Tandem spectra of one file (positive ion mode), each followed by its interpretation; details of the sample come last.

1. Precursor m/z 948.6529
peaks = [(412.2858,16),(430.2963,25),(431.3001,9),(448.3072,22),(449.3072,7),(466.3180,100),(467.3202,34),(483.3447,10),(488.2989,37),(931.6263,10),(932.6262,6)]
Ion formula C52H90N3O12+; adduct and structure open. This ion alone may not settle the call. Confidence 0.95. RT = 305 s.
Peak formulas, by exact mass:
412.2858 C26H38NO3+
430.2963 C26H40NO4+
448.3072 C26H42NO5+
931.6263 C52H87N2O12+ loss of NH3
932.6262 C51H86N3O12+ loss of CH4

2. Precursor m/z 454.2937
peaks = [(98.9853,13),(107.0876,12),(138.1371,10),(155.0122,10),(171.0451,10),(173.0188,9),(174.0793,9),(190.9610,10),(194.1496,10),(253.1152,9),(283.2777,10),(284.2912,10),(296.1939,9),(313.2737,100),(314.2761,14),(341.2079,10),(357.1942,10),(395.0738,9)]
LPE 16:0, C21H44NO7P, [M+H]+; lysophosphatidylethanolamine by its class-specific fragments. RT = 408 s.
Peak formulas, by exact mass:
98.9853 H4O4P+
171.0451 C11H7O2+
313.2737 C19H37O3+
341.2079 C15H34O6P+

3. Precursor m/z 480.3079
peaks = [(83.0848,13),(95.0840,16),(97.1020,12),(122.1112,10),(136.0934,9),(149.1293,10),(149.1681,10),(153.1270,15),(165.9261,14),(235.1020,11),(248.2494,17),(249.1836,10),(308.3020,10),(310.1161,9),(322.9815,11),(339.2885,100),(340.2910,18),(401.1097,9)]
lysophosphatidylethanolamine; LPE 18:1; C23H46NO7P; [M+H]+. Double-bond position and branching are not determined. RT = 409 s.
Peak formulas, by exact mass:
83.0848 C6H11+
97.1020 C7H13+
153.1270 C10H17O+
249.1836 C16H25O2+
339.2885 C21H39O3+

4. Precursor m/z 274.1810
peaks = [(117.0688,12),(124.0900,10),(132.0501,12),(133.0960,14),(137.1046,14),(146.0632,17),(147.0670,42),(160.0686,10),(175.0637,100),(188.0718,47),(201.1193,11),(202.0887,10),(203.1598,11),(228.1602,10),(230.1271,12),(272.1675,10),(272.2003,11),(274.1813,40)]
C17H24NO2+; most likely C17H23NO2 as [M+H]+. No structure assigned. Confidence 0.91. RT = 459 s.
Ranked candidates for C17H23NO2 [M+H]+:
3-hydroxy-2-octyl-1H-quinolin-4-one, CCCCCCCCc1nc2ccccc2c(O)c1O (in silico), p=5%
1-hydroxy-2-octylquinolin-4-one, CCCCCCCCc1cc(=O)c2ccccc2n1O, p=5%
not listed, p=90%
Peak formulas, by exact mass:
117.0688 C9H9+
147.0670 C9H9NO+•
175.0637 C10H9NO2+•
188.0718 C11H10NO2+ loss of C6H14
274.1813 C17H24NO2+ (precursor)

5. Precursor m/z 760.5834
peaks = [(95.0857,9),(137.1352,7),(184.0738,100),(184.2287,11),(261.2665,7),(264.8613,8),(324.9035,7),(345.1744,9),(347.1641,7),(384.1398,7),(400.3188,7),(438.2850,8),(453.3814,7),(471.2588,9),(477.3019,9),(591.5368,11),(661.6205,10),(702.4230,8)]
PC 34:1, C42H82NO8P, [M+H]+; phosphatidylcholine by its class-specific fragments. Sum composition; the individual chains are not resolved. RT = 491 s.
Peak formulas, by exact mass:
95.0857 C7H11+
184.0738 C5H15NO4P+
400.3188 C26H42NO2+

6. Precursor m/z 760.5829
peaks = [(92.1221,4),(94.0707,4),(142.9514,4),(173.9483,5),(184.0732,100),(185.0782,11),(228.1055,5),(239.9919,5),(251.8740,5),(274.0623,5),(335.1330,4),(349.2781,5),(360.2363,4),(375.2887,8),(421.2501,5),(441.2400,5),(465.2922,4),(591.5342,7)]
Lipid: PC 34:1 (C42H82NO8P, [M+H]+). RT = 525 s.
Peak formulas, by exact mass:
142.9514 C4O4P+
184.0732 C5H15NO4P+
375.2887 C24H39O3+
591.5342 C38H71O4+

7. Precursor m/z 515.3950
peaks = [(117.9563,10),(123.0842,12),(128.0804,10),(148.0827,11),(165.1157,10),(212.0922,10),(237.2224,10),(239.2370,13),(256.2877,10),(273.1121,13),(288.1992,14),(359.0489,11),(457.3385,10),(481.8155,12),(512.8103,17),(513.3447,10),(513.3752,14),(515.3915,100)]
Not annotated. RT = 544 s

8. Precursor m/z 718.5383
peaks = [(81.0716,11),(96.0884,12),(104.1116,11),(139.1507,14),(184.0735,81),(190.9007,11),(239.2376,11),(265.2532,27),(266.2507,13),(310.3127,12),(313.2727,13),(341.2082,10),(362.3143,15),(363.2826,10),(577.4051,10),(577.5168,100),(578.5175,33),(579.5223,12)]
Ion formula C39H77NO8P+; adduct and structure open. Likely class: Glycerophospholipids. Confidence 0.98. RT = 578 s.
Peak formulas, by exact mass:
184.0735 C5H15NO4P+
239.2376 C16H31O+
265.2532 C18H33O+
313.2727 C19H37O3+
577.5168 C37H69O4+

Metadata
Organism or sample type: Pseudomonas aeruginosa
MS platform: maXis
Sample metadata: treatment: no bicarbonate (control); strain: PAO1
Title: Bicarbonate and Pseudomonas 3D
